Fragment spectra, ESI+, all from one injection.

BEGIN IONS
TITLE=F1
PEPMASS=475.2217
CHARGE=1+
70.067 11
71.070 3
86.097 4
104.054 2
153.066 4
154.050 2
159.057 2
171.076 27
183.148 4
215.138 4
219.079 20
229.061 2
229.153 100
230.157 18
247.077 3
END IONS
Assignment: Peaks explained: 229.153 C11H21N2O3+, 183.148 C10H19N2O+, 171.076 C7H11N2O3+, 86.097 C5H12N+. Ion formula C20H35N4O7S+; adduct and structure open. Confidence 1.00. Elutes at 2.7 min.

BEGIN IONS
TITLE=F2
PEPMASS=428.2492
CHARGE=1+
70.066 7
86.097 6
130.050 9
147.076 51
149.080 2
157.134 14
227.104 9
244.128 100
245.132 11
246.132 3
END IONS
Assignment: C19H34N5O6+; most likely C19H33N5O6 as [M+H]+. No structure assigned. Class: Polypeptides. Confidence 0.98. Elutes at 1.8 min.
Ranked candidates for C19H33N5O6 [M+H]+: 10% CCC(C)C(NC(=O)C(C)N)C(=O)N1CCCC1C(=O)NC(CCC(N)=O)C(=O)O (in silico); 7% CC(C)CC(NC(=O)C(C)N)C(=O)N1CCCC1C(=O)NC(CCC(N)=O)C(=O)O (in silico); 83% not listed

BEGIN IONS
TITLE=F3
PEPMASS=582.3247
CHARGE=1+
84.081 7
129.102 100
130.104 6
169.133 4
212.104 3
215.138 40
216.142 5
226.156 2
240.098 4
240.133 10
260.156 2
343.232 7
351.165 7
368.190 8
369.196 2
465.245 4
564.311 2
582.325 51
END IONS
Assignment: Peaks explained: 240.133 C11H18N3O3+, 215.138 C10H19N2O3+, 129.102 C6H13N2O+. C26H44N7O8+; most likely C26H43N7O8 as [M+H]+. No structure assigned. Class: Polypeptides. Confidence 0.93. Elutes at 1.8 min.
Ranked candidates for C26H43N7O8 [M+H]+: 10% CC(C)C(NC(=O)C1CCCN1C(=O)C(CCCCN)NC(=O)C(CCC(N)=O)NC(=O)C1CCC(=O)N1)C(=O)O (in silico); 90% not listed

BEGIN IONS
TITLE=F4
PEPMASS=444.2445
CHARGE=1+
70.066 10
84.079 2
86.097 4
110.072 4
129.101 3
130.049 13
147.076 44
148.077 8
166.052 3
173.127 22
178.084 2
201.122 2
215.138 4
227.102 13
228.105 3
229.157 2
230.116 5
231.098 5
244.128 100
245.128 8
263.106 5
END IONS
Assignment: Fragment formulas: 244.128 C10H18N3O4+, 173.127 C8H17N2O2+, 147.076 C5H11N2O3+. C19H34N5O7+; most likely C19H33N5O7 as [M+H]+. No structure assigned. Confidence 0.97. Elutes at 2.0 min.
Ranked candidates for C19H33N5O7 [M+H]+: 13% CCC(C)C(NC(=O)C(N)CO)C(=O)N1CCCC1C(=O)NC(CCC(N)=O)C(=O)O (in silico); 6% CC(C)CC(NC(=O)C(N)CO)C(=O)N1CCCC1C(=O)NC(CCC(N)=O)C(=O)O (in silico); 81% not listed

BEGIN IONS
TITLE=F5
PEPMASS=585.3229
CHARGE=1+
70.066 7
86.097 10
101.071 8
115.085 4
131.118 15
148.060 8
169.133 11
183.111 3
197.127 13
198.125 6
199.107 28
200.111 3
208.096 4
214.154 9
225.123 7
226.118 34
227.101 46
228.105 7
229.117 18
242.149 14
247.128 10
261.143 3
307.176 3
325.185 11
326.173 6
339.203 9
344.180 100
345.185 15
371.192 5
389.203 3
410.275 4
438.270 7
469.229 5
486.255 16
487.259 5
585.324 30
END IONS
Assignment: Assigned ions: 344.180 C15H26N3O6+, 227.101 C10H15N2O4+, 226.118 C10H16N3O3+. C26H45N6O9+; most likely C26H44N6O9 as [M+H]+. No structure assigned. Confidence 1.00. Elutes at 2.5 min.

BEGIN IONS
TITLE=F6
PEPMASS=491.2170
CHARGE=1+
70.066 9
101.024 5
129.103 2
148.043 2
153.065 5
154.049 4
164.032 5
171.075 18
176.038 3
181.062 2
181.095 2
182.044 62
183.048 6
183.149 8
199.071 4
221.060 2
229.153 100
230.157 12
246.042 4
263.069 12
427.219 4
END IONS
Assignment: Peaks explained: 229.153 C11H21N2O3+, 182.044 C8H8NO4+. C20H35N4O8S+; most likely C20H34N4O8S as [M+H]+. No structure assigned. Class: Polypeptides. Confidence 0.98. Elutes at 2.1 min.

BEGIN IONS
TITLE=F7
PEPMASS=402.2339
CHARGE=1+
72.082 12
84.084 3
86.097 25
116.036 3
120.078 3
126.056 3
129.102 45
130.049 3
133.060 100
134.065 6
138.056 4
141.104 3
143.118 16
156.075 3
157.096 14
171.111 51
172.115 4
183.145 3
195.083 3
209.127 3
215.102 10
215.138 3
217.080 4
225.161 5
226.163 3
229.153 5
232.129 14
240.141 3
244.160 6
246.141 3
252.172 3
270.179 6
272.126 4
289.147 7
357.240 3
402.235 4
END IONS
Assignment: C17H32N5O6+; most likely C17H31N5O6 as [M+H]+. No structure assigned. Class: Polypeptides. Confidence 0.97. Elutes at 2.0 min.
Ranked candidates for C17H31N5O6 [M+H]+: 7% CC(C)CC(N)C(=O)NCC(=O)NC(C(=O)NC(CC(N)=O)C(=O)O)C(C)C (in silico); 6% CCC(C)C(N)C(=O)NCC(=O)NC(C(=O)NC(CC(N)=O)C(=O)O)C(C)C (in silico); 87% not listed

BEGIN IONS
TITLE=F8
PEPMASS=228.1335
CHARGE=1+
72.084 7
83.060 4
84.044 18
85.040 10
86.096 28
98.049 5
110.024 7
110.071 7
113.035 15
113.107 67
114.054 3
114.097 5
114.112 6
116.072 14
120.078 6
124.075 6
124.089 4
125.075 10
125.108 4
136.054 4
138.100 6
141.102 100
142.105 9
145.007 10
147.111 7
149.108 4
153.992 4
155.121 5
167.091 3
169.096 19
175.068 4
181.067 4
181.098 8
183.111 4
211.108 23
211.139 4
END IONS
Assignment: C10H18N3O3+; most likely C10H17N3O3 as [M+H]+. No structure assigned. Class: Carboxylic acids and derivatives. Confidence 0.95. Elutes at 1.2 min.
Ranked candidates for C10H17N3O3 [M+H]+: 13% CC(C)CC1NC(=O)C(CC(N)=O)NC1=O; 13% Cordycedipeptide A, CCC(C)C1NC(=O)C(CC(N)=O)NC1=O; 74% not listed

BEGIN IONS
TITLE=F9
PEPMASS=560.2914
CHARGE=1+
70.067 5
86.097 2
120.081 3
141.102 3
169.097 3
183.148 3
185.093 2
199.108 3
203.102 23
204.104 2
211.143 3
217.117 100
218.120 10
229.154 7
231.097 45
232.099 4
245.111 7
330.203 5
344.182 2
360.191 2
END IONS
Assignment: C24H42N5O10+; most likely C24H41N5O10 as [M+H]+. No structure assigned. Class: Polypeptides. Confidence 0.98. Elutes at 2.4 min.
Ranked candidates for C24H41N5O10 [M+H]+: 12% CCC(C)C(NC(=O)C(CCC(=O)O)NC(=O)C(N)C(C)O)C(=O)N1CCCC1C(=O)NC(C(=O)O)C(C)O (in silico); 7% CC(C)CC(NC(=O)C(CCC(=O)O)NC(=O)C(N)C(C)O)C(=O)N1CCCC1C(=O)NC(C(=O)O)C(C)O (in silico); 81% not listed

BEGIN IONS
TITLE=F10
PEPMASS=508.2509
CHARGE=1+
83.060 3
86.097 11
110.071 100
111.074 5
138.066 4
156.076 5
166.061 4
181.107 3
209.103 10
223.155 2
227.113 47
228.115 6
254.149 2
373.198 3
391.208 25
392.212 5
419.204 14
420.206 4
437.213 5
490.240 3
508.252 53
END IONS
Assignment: C22H34N7O7+; most likely C22H33N7O7 as [M+H]+. No structure assigned. Class: Polypeptides. Confidence 0.94. Elutes at 2.2 min.
Ranked candidates for C22H33N7O7 [M+H]+: 21% CCC(C)C(NC(=O)CNC(=O)C1CCC(=O)N1)C(=O)NC(Cc1cnc[nH]1)C(=O)NC(C)C(=O)O (in silico); 79% not listed

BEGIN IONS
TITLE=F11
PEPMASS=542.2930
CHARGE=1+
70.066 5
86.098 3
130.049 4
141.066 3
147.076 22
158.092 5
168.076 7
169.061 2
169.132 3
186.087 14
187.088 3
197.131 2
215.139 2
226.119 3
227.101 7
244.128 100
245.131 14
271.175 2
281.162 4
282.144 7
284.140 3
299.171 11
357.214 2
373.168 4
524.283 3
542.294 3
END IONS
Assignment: C23H40N7O8+; most likely C23H39N7O8 as [M+H]+. No structure assigned. Class: Polypeptides. Confidence 0.97. Elutes at 2.2 min.

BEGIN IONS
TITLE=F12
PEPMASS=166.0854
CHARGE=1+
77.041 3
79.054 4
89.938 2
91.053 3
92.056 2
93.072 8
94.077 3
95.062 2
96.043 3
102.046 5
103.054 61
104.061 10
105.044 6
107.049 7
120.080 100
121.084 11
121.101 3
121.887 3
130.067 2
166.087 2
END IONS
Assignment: Losses: CH2O2 (formic acid (or H2O + CO)) to 120.080, C2H5NO2 (glycine) to 91.053. Characteristic ions: 120.080 phenylalanine immonium, 91.053 benzyl/tropylium. Level 2: Phenylalanine | C9H11NO2 | [M+H]+ | NC(Cc1ccccc1)C(=O)O. Compound class: Organic acids and derivatives > Carboxylic acids and derivatives. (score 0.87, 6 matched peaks). Elutes at 0.8 min.

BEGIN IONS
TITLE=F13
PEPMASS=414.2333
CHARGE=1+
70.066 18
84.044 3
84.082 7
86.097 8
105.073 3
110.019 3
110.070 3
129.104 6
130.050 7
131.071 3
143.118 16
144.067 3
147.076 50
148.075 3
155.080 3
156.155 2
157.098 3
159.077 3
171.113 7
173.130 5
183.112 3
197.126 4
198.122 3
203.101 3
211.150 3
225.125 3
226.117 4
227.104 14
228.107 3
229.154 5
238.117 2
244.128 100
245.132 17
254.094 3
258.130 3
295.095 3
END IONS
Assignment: C18H32N5O6+; most likely C18H31N5O6 as [M+H]+. No structure assigned. Class: Polypeptides. Confidence 0.94. Elutes at 1.9 min.
Ranked candidates for C18H31N5O6 [M+H]+: 6% CC(C)CC(NC(=O)CN)C(=O)N1CCCC1C(=O)NC(CCC(N)=O)C(=O)O (in silico); 5% CCC(C)C(NC(=O)CN)C(=O)N1CCCC1C(=O)NC(CCC(N)=O)C(=O)O (in silico); 89% not listed

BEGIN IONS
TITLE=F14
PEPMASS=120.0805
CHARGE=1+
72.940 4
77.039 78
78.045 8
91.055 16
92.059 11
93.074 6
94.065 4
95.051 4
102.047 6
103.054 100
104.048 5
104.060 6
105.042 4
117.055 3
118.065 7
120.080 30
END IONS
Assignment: Assigned ions: 103.054 C8H7+, 91.055 C7H7+, 77.039 C6H5+. Ion formula C8H10N+; adduct and structure open. Confidence 1.00. Elutes at 0.5 min.

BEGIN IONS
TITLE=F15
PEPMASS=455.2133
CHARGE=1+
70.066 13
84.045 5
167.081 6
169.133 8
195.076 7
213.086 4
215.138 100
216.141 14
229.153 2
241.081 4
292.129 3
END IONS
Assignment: Ion formula C20H31N4O8+; adduct and structure open. Class: Polypeptides. Confidence 0.99. Elutes at 2.3 min.

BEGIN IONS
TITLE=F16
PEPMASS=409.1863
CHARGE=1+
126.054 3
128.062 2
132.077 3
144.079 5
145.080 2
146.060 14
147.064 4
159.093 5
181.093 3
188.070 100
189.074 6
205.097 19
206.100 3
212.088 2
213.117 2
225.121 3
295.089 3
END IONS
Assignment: Ion formula C22H25N4O4+; adduct and structure open. Confidence 0.99. Elutes at 1.4 min.
Ranked candidates for C11H12N2O2 [2M+H]+: 30% Tryptophan, NC(Cc1c[nH]c2ccccc12)C(=O)O; 70% not listed

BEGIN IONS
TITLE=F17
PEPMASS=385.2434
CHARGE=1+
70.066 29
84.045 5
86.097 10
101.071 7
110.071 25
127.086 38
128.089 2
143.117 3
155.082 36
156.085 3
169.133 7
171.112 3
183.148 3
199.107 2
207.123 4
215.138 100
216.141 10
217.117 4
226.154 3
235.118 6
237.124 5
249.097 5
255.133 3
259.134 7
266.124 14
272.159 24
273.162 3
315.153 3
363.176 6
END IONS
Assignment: Peaks explained: 272.159 C12H22N3O4+, 215.138 C10H19N2O3+, 155.082 C7H11N2O2+, 127.086 C6H11N2O+, 110.071 C5H8N3+, 70.066 C4H8N+. C18H33N4O5+; most likely C18H32N4O5 as [M+H]+. No structure assigned. Class: Polypeptides. Confidence 0.99. Elutes at 2.5 min.
Ranked candidates for C18H32N4O5 [M+H]+: 8% CC(C)CC(N)C(=O)NCC(=O)N1CCCC1C(=O)NC(C(=O)O)C(C)C (in silico); 5% CCC(C)C(N)C(=O)NCC(=O)N1CCCC1C(=O)NC(C(=O)O)C(C)C (in silico); 87% not listed

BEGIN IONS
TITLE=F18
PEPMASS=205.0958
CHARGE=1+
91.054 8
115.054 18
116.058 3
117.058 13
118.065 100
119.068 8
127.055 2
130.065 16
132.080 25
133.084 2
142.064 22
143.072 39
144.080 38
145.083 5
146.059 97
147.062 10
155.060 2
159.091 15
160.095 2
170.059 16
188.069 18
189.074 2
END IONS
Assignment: [M+H]+ of Tryptophan (C11H12N2O2); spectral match. NC(Cc1c[nH]c2ccccc12)C(=O)O Regioisomers cannot be ruled out by MS2. Class: Indoles and derivatives. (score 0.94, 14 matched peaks). Elutes at 1.3 min.

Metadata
Mass spectrometer: impact
Time: 72 h
Setting: static 24-well plate, 37 C
Medium: LB
Run type: medium control
Project: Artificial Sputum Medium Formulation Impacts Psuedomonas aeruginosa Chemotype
Tags: artificial sputum medium, ASM, Biofilm
